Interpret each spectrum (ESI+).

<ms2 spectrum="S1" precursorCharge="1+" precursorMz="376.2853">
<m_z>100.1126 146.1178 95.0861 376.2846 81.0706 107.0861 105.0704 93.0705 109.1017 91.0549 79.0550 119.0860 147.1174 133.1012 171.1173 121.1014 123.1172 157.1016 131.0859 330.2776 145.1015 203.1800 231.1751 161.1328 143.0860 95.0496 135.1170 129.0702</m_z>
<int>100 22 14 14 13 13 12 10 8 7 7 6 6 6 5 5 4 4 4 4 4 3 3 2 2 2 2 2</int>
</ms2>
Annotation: The ion is C23H38NO3+. Retention 7.2 min.
Annotated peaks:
79.0550 C6H7+
81.0706 C6H9+
91.0549 C7H7+
93.0705 C7H9+
95.0861 C7H11+
100.1126 C6H14N+
105.0704 C8H9+
107.0861 C8H11+
109.1017 C8H13+
119.0860 C9H11+
121.1014 C9H13+
123.1172 C9H15+
131.0859 C10H11+
133.1012 C10H13+
146.1178 C7H16NO2+
147.1174 C11H15+
157.1016 C12H13+
171.1173 C13H15+
376.2846 precursor

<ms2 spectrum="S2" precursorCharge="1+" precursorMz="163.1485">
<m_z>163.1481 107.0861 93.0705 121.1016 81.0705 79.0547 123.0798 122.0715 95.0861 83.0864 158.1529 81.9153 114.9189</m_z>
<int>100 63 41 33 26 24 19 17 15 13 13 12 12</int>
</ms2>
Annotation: The ion is C12H19+. Retention 7.0 min.
Annotated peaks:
79.0547 C6H7+
81.0705 C6H9+
83.0864 C6H11+
93.0705 C7H9+
95.0861 C7H11+
107.0861 C8H11+
121.1016 C9H13+
163.1481 precursor

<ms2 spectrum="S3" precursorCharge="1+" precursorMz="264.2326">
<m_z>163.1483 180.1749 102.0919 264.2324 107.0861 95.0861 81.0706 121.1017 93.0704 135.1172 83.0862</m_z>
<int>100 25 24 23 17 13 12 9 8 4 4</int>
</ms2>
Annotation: The ion is C17H30NO+. Retention 7.0 min.
Annotated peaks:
81.0706 C6H9+
93.0704 C7H9+
95.0861 C7H11+
102.0919 C5H12NO+
107.0861 C8H11+
121.1017 C9H13+
135.1172 C10H15+
163.1483 C12H19+
180.1749 C12H22N+
264.2324 precursor

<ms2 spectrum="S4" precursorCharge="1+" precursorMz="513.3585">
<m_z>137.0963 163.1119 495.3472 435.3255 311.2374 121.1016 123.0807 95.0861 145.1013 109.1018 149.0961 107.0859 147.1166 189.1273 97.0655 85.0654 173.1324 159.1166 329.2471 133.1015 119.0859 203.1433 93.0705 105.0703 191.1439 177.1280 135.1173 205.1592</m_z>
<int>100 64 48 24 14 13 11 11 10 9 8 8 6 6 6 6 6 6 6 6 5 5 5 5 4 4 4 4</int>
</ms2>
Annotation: The ion is C32H49O5+. Retention 8.8 min.
Annotated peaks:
85.0654 C5H9O+
93.0705 C7H9+
95.0861 C7H11+
97.0655 C6H9O+
105.0703 C8H9+
107.0859 C8H11+
109.1018 C8H13+
119.0859 C9H11+
121.1016 C9H13+
123.0807 C8H11O+
133.1015 C10H13+
135.1173 C10H15+
137.0963 C9H13O+
145.1013 C11H13+
147.1166 C11H15+
149.0961 C10H13O+
159.1166 C12H15+
163.1119 C11H15O+
173.1324 C13H17+
177.1280 C12H17O+
189.1273 C13H17O+
191.1439 C13H19O+
203.1433 C14H19O+
311.2374 C22H31O+
495.3472 C32H47O4+

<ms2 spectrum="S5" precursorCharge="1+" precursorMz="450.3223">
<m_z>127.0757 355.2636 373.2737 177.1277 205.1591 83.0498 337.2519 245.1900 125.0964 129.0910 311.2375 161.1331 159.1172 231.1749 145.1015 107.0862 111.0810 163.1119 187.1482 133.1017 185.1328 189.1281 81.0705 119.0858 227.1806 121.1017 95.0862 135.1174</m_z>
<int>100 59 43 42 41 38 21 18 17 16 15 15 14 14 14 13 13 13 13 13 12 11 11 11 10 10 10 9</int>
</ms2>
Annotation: Likely formula C26H40O5 ([M+NH4]+, ion C26H44NO5+). Retention 6.1 min.
Annotated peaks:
81.0705 C6H9+
83.0498 C5H7O+
95.0862 C7H11+
107.0862 C8H11+
111.0810 C7H11O+
119.0858 C9H11+
121.1017 C9H13+
125.0964 C8H13O+
127.0757 C7H11O2+
129.0910 C7H13O2+
133.1017 C10H13+
135.1174 C10H15+
145.1015 C11H13+
159.1172 C12H15+
161.1331 C12H17+
163.1119 C11H15O+
177.1277 C12H17O+
185.1328 C14H17+
187.1482 C14H19+
189.1281 C13H17O+
205.1591 C14H21O+
227.1806 C17H23+
231.1749 C16H23O+
355.2636 C24H35O2+

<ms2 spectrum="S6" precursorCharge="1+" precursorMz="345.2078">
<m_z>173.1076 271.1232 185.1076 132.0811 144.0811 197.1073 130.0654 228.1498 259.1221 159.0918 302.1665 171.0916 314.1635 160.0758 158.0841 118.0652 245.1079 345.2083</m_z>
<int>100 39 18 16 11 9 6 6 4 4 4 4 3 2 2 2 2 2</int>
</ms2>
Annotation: The ion is C22H25N4+. Retention 3.5 min.
Annotated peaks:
130.0654 C9H8N+
132.0811 C9H10N+
144.0811 C10H10N+
173.1076 C11H13N2+
185.1076 C12H13N2+
197.1073 C13H13N2+
228.1498 C14H18N3+
271.1232 C19H15N2+
345.2083 precursor

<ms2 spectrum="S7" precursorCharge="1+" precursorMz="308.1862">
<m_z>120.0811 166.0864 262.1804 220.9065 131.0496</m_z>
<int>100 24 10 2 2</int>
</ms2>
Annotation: Likely formula C17H25NO4 ([M+H]+, ion C17H26NO4+). Retention 4.9 min.
Chance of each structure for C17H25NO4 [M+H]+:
O=C(CCCCCCCO)NC(Cc1ccccc1)C(=O)O (in silico): 0.13
CCCCCC(O)CC(=O)NC(Cc1ccccc1)C(=O)O (in silico): 0.06
not listed: 0.81
Annotated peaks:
120.0811 C8H10N+
166.0864 C9H12NO2+
262.1804 C16H24NO2+

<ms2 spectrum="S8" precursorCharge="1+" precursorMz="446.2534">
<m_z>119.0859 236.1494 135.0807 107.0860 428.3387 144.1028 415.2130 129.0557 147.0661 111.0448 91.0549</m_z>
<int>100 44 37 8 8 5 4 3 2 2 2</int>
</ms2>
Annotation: The ion is C25H36NO6+. Retention 5.3 min.
Annotated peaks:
107.0860 C8H11+
119.0859 C9H11+
135.0807 C9H11O+
236.1494 C10H22NO5+
415.2130 C24H31O6+

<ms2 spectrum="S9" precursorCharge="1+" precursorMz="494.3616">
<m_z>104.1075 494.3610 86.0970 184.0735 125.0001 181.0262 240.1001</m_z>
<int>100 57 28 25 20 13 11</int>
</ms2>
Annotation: [M+H]+ of LPC O-17:1, C25H52NO6P. Retention 6.3 min.
Annotated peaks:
86.0970 C5H12N+
104.1075 C5H14NO+
125.0001 C2H6O4P+
181.0262 C5H10O5P+
184.0735 C5H15NO4P+
240.1001 C8H19NO5P+
494.3610 precursor

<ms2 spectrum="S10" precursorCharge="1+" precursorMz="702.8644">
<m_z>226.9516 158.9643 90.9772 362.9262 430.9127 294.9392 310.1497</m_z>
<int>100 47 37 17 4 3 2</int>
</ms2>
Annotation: No annotation. Retention 8.7 min.

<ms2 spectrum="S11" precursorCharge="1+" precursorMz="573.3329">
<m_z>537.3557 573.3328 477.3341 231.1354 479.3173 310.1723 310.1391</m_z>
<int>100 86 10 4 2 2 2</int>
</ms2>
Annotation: Unknown. Retention 8.1 min.

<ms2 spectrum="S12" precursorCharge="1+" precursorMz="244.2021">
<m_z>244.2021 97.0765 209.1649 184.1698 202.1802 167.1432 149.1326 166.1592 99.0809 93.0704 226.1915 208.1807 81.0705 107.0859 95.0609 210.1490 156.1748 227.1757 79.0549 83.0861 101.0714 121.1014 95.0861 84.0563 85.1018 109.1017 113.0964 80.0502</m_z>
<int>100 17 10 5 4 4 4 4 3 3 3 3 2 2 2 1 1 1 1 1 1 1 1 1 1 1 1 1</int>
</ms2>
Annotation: Likely formula C12H25N3O2 ([M+H]+, ion C12H26N3O2+). Retention 3.3 min.
Chance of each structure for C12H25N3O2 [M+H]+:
11-(diaminomethylideneamino)undecanoic acid, NC(N)=NCCCCCCCCCCC(=O)O: 0.20
not listed: 0.80
Annotated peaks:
79.0549 C6H7+
81.0705 C6H9+
83.0861 C6H11+
84.0563 C3H6N3+
85.1018 C6H13+
93.0704 C7H9+
95.0609 C5H7N2+
95.0861 C7H11+
97.0765 C5H9N2+
101.0714 C4H9N2O+
107.0859 C8H11+
121.1014 C9H13+
149.1326 C11H17+
156.1748 C10H22N+
166.1592 C11H20N+
167.1432 C11H19O+
184.1698 C11H22NO+
202.1802 C11H24NO2+
208.1807 C12H22N3+
209.1649 C12H21N2O+
226.1915 C12H24N3O+
227.1757 C12H23N2O2+
244.2021 precursor

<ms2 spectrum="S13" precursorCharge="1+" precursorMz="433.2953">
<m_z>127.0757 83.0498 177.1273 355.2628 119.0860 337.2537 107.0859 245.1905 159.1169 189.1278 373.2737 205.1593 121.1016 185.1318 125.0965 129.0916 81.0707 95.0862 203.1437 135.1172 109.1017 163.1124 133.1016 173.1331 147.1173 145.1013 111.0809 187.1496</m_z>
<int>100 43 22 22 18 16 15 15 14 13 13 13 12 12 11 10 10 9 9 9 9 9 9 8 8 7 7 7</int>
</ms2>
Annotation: The ion is C26H41O5+. Retention 6.2 min.
Annotated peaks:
81.0707 C6H9+
83.0498 C5H7O+
95.0862 C7H11+
107.0859 C8H11+
109.1017 C8H13+
111.0809 C7H11O+
119.0860 C9H11+
121.1016 C9H13+
125.0965 C8H13O+
127.0757 C7H11O2+
129.0916 C7H13O2+
133.1016 C10H13+
135.1172 C10H15+
145.1013 C11H13+
147.1173 C11H15+
159.1169 C12H15+
163.1124 C11H15O+
173.1331 C13H17+
177.1273 C12H17O+
187.1496 C14H19+
189.1278 C13H17O+
203.1437 C14H19O+
205.1593 C14H21O+
245.1905 C17H25O+
337.2537 C24H33O+

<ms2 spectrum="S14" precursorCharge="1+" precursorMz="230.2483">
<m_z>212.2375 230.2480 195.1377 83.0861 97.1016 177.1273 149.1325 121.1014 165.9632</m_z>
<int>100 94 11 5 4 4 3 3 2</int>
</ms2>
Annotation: Likely formula C14H31NO ([M+H]+, ion C14H32NO+). Retention 4.3 min.
Annotated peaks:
83.0861 C6H11+
97.1016 C7H13+
212.2375 C14H30N+
230.2480 precursor

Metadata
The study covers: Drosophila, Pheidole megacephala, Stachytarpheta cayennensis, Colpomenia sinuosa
Acquired on: Q Exactive
Preparation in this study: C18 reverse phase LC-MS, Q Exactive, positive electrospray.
Material: insect
Extract: methanol-water (4:1)
Method: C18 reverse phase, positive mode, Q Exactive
Latitude and longitude as deposited: 21.64 N, 158.07 W
Study: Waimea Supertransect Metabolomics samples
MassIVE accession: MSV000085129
